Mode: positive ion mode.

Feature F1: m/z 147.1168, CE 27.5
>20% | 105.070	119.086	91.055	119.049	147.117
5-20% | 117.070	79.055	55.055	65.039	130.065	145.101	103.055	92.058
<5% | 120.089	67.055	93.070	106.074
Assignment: Ion formula C11H15+; adduct and structure open.
Annotated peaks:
- 147.117: C11H15+ precursor
- 119.086: C9H11+ (C2H4 lost)
- 117.070: C9H9+ (C2H6 lost)
- 105.070: C8H9+ (C3H6 lost)
- 103.055: C8H7+ (C3H8 lost)
- 93.070: C7H9+ (C4H6 lost)
- 91.055: C7H7+ (C4H8 lost)
- 79.055: C6H7+ (C5H8 lost)
- 67.055: C5H7+ (C6H8 lost)
- 65.039: C5H5+ (C6H10 lost)
- 55.055: C4H7+ (C7H8 lost)

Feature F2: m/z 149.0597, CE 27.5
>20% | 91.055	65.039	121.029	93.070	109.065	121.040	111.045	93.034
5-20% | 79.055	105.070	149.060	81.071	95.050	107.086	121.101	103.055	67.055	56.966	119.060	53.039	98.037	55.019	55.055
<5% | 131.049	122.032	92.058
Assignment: Ion formula C9H9O2+; adduct and structure open.
Annotated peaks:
- 149.060: C9H9O2+ precursor
- 131.049: C9H7O+ (H2O lost)
- 121.029: C7H5O2+ (C2H4 lost)
- 111.045: C6H7O2+ (C3H2 lost)
- 105.070: C8H9+ (CO2 lost)
- 103.055: C8H7+ (CH2O2 lost)
- 95.050: C6H7O+ (C3H2O lost)
- 93.070: C7H9+ (C2O2 lost)
- 93.034: C6H5O+ (C3H4O lost)
- 91.055: C7H7+ (C2H2O2 lost)
- 79.055: C6H7+ (C3H2O2 lost)
- 67.055: C5H7+ (C4H2O2 lost)
- 65.039: C5H5+ (C4H4O2 lost)
- 55.019: C3H3O+ (C6H6O lost)
- 53.039: C4H5+ (C5H4O2 lost)

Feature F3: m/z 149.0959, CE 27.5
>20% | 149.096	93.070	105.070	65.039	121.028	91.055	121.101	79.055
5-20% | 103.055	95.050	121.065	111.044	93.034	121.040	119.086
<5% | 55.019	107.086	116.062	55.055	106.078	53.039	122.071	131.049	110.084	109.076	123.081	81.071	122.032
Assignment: Ion formula C10H13O+; adduct and structure open.
Annotated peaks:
- 149.096: C10H13O+ precursor
- 123.081: C8H11O+ (C2H2 lost)
- 121.101: C9H13+ (CO lost)
- 121.065: C8H9O+ (C2H4 lost)
- 119.086: C9H11+ (CH2O lost)
- 107.086: C8H11+ (C2H2O lost)
- 105.070: C8H9+ (C2H4O lost)
- 103.055: C8H7+ (C2H6O lost)
- 95.050: C6H7O+ (C4H6 lost)
- 93.070: C7H9+ (C3H4O lost)
- 93.034: C6H5O+ (C4H8 lost)
- 91.055: C7H7+ (C3H6O lost)
- 81.071: C6H9+ (C4H4O lost)
- 79.055: C6H7+ (C4H6O lost)
- 65.039: C5H5+ (C5H8O lost)
- 55.055: C4H7+ (C6H6O lost)
- 55.019: C3H3O+ (C7H10 lost)
- 53.039: C4H5+ (C6H8O lost)

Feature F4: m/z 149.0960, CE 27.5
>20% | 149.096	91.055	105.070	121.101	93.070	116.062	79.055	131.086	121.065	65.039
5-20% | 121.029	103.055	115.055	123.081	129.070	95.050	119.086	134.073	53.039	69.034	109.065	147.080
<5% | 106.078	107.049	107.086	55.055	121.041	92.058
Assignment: Ion formula C10H13O+; adduct and structure open.
Annotated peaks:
- 149.096: C10H13O+ precursor
- 131.086: C10H11+ (H2O lost)
- 123.081: C8H11O+ (C2H2 lost)
- 121.101: C9H13+ (CO lost)
- 121.065: C8H9O+ (C2H4 lost)
- 119.086: C9H11+ (CH2O lost)
- 116.062: C9H8+•
- 115.055: C9H7+ (CH6O lost)
- 109.065: C7H9O+ (C3H4 lost)
- 107.086: C8H11+ (C2H2O lost)
- 107.049: C7H7O+ (C3H6 lost)
- 105.070: C8H9+ (C2H4O lost)
- 103.055: C8H7+ (C2H6O lost)
- 95.050: C6H7O+ (C4H6 lost)
- 93.070: C7H9+ (C3H4O lost)
- 91.055: C7H7+ (C3H6O lost)
- 79.055: C6H7+ (C4H6O lost)
- 69.034: C4H5O+ (C6H8 lost)
- 65.039: C5H5+ (C5H8O lost)
- 55.055: C4H7+ (C6H6O lost)
- 53.039: C4H5+ (C6H8O lost)

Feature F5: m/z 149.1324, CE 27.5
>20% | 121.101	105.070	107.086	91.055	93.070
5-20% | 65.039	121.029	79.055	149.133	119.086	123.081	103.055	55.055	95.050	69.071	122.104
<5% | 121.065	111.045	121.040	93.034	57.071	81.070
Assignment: Ion formula C11H17+; adduct and structure open.
Annotated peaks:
- 149.133: C11H17+ precursor
- 121.101: C9H13+ (C2H4 lost)
- 119.086: C9H11+ (C2H6 lost)
- 107.086: C8H11+ (C3H6 lost)
- 105.070: C8H9+ (C3H8 lost)
- 93.070: C7H9+ (C4H8 lost)
- 91.055: C7H7+ (C4H10 lost)
- 81.070: C6H9+ (C5H8 lost)
- 79.055: C6H7+ (C5H10 lost)
- 69.071: C5H9+ (C6H8 lost)
- 65.039: C5H5+ (C6H12 lost)
- 57.071: C4H9+ (C7H8 lost)
- 55.055: C4H7+ (C7H10 lost)

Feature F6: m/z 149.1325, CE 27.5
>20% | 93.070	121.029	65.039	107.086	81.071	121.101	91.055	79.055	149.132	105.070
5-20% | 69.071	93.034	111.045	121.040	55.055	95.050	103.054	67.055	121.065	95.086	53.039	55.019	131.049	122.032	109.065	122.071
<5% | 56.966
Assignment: Ion formula C11H17+; adduct and structure open.
Annotated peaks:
- 149.132: C11H17+ precursor
- 121.101: C9H13+ (C2H4 lost)
- 107.086: C8H11+ (C3H6 lost)
- 105.070: C8H9+ (C3H8 lost)
- 95.086: C7H11+ (C4H6 lost)
- 93.070: C7H9+ (C4H8 lost)
- 91.055: C7H7+ (C4H10 lost)
- 81.071: C6H9+ (C5H8 lost)
- 79.055: C6H7+ (C5H10 lost)
- 69.071: C5H9+ (C6H8 lost)
- 67.055: C5H7+ (C6H10 lost)
- 65.039: C5H5+ (C6H12 lost)
- 55.055: C4H7+ (C7H10 lost)
- 53.039: C4H5+ (C7H12 lost)

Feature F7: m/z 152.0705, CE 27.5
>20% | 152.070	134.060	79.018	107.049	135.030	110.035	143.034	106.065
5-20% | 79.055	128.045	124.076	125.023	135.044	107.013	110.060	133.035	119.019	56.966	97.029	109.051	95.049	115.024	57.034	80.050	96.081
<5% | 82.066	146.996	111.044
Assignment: Ion formula C8H10NO2+; adduct and structure open.
Annotated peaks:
- 152.070: C8H10NO2+ precursor
- 135.044: C8H7O2+ (NH3 lost)
- 134.060: C8H8NO+ (H2O lost)
- 124.076: C7H10NO+ (CO lost)
- 111.044: C6H7O2+ (C2H3N lost)
- 110.060: C6H8NO+ (C2H2O lost)
- 107.049: C7H7O+ (CH3NO lost)
- 106.065: C7H8N+ (CH2O2 lost)
- 97.029: C5H5O2+ (C3H5N lost)
- 96.081: C6H10N+ (C2O2 lost)
- 95.049: C6H7O+ (C2H3NO lost)
- 82.066: C5H8N+ (C3H2O2 lost)
- 80.050: C5H6N+ (C3H4O2 lost)
- 79.055: C6H7+ (C2H3NO2 lost)
- 79.018: C5H3O+ (C3H7NO lost)
- 57.034: C3H5O+ (C5H5NO lost)

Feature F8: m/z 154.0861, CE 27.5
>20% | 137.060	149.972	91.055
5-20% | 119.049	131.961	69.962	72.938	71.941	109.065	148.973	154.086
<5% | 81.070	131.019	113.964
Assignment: Ion formula C8H12NO2+; adduct and structure open.
Annotated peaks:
- 154.086: C8H12NO2+ precursor
- 137.060: C8H9O2+ (NH3 lost)
- 119.049: C8H7O+ (H2O + NH3 lost)
- 109.065: C7H9O+ (CH3NO lost)
- 91.055: C7H7+ (CH5NO2 lost)
- 81.070: C6H9+ (C2H3NO2 lost)
